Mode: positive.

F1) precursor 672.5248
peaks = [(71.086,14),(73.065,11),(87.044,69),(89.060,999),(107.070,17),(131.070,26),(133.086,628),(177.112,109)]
Likely formula C34H70O11 ([M+NH4]+, ion C34H74NO11+). Likely class: Organooxygen compounds. RT = 11.8 min.
Candidates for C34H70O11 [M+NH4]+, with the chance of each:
- CCCCCCCCCCCCCCOCCOCCOCCOCCOCCOCCOCCOCCOCCOCCO (0.28)
- CCCCCCCCCCCCC(C)OCCOCCOCCOCCOCCOCCOCCOCCOCCOCCO (in silico) (0.05)
- not listed (0.67)
Peaks:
- 87.044 C4H7O2+
- 89.060 C4H9O2+
- 133.086 C6H13O3+
- 177.112 C8H17O4+

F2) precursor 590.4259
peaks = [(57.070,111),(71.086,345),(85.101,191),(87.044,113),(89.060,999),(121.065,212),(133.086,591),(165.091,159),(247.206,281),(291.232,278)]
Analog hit: Nonoxynol-9 | CCCCCCCCCc1ccc(OCCOCCOCCOCCOCCOCCOCCOCCOCCO)cc1 | [M+NH4]+ | delta -44.0262 | -C2H4O. Ion C31H60NO9+, neutral C31H56O9. RT = 11.8 min.
Peaks:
- 57.070 C4H9+
- 71.086 C5H11+
- 85.101 C6H13+
- 87.044 C4H7O2+
- 121.065 C8H9O+
- 165.091 C10H13O2+
- 247.206 C17H27O+
- 291.232 C19H31O2+

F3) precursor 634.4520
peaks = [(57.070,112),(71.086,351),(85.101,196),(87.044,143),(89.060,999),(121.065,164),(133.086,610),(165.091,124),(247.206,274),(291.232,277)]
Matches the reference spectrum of Nonoxynol-9. Formula C33H60O10, ion [M+NH4]+, structure CCCCCCCCCc1ccc(OCCOCCOCCOCCOCCOCCOCCOCCOCCO)cc1. Compound class: Benzenoids / Phenol ethers. RT = 11.9 min.
Peaks:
- 57.070 C4H9+ from *CCCC
- 71.086 C5H11+ from *CCCCC
- 85.101 C6H13+ from *CCCCCC
- 87.044 C4H7O2+
- 89.060 C4H9O2+ from *CCOCCO
- 121.065 C8H9O+
- 133.086 C6H13O3+ from *CCOCCOCCO
- 165.091 C10H13O2+
- 247.206 C17H27O+ from *CCOc1ccc(CCCCCCCCC)cc1
- 291.232 C19H31O2+ from *CCOCCOc1ccc(CCCCCCCCC)cc1

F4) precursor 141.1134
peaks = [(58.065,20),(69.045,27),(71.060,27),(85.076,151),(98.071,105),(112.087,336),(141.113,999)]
C6H12N4, seen as [M+H]+. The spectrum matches Methenamine, C1N2CN3CN1CN(C2)C3 (MSI level 2). RT = 12.3 min.
Peaks:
- 58.065 C3H8N+ (C3H5N3 lost)
- 71.060 C3H7N2+ (C3H6N2 lost)
- 85.076 C4H9N2+ (C2H4N2 lost)
- 98.071 C4H8N3+ (C2H5N lost)
- 112.087 C5H10N3+ (CH3N lost)
- 141.113 precursor

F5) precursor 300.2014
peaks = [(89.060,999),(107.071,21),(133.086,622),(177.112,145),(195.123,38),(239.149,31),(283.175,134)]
Hexaethylene glycol, OCCOCCOCCOCCOCCOCCO or a close isomer (C12H26O7, [M+NH4]+). Likely class: Organooxygen compounds. RT = 12.6 min.
Candidates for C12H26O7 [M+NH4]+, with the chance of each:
- Hexaethylene glycol, OCCOCCOCCOCCOCCOCCO (0.47)
- not listed (0.53)
Peaks:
- 89.060 C4H9O2+
- 133.086 C6H13O3+
- 283.175 C12H27O7+ (NH3 lost)

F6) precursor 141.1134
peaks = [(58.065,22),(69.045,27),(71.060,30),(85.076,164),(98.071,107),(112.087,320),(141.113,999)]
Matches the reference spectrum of Methenamine. Formula C6H12N4, ion [M+H]+, structure C1N2CN3CN1CN(C2)C3. Belongs to Triazinanes. RT = 12.6 min.
Peaks:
- 58.065 C3H8N+ (C3H5N3 lost)
- 71.060 C3H7N2+ (C3H6N2 lost)
- 85.076 C4H9N2+ (C2H4N2 lost)
- 98.071 C4H8N3+ (C2H5N lost)
- 112.087 C5H10N3+ (CH3N lost)
- 141.113 precursor

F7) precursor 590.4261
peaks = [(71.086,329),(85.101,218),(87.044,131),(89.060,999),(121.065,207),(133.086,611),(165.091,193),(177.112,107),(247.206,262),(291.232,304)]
Likely formula C31H56O9 ([M+NH4]+, ion C31H60NO9+). Likely class: Phenol ethers. RT = 13.2 min.
Candidates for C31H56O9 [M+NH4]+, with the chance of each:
- CCCCCCCCCc1ccc(OCCOCCOCCOCCOCCOCCOCCOCCO)cc1 (0.42)
- CCCCCCC(C)(C)c1ccc(OCCOCCOCCOCCOCCOCCOCCOCCO)cc1 (0.07)
- CCC(C)CCC(CC)c1ccc(OCCOCCOCCOCCOCCOCCOCCOCCO)cc1 (0.03)
- not listed (0.48)
Peaks:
- 71.086 C5H11+
- 85.101 C6H13+
- 87.044 C4H7O2+
- 121.065 C8H9O+
- 165.091 C10H13O2+
- 247.206 C17H27O+
- 291.232 C19H31O2+

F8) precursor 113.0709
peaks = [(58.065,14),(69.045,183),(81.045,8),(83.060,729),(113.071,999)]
Likely formula C5H8N2O ([M+H]+, ion C5H9N2O+). RT = 13.2 min.
Peaks:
- 69.045 C3H5N2+ (C2H4O lost)
- 83.060 C4H7N2+ (CH2O lost)
- 113.071 precursor

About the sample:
Sample origin: Arabidopsis thaliana
Instrument: Q Exactive
Sample metadata: genotype: tt4-2 mutant
Project: Expression of kava SPS1, SPS2, and CHS in Arabidopsis thaliana
Accession: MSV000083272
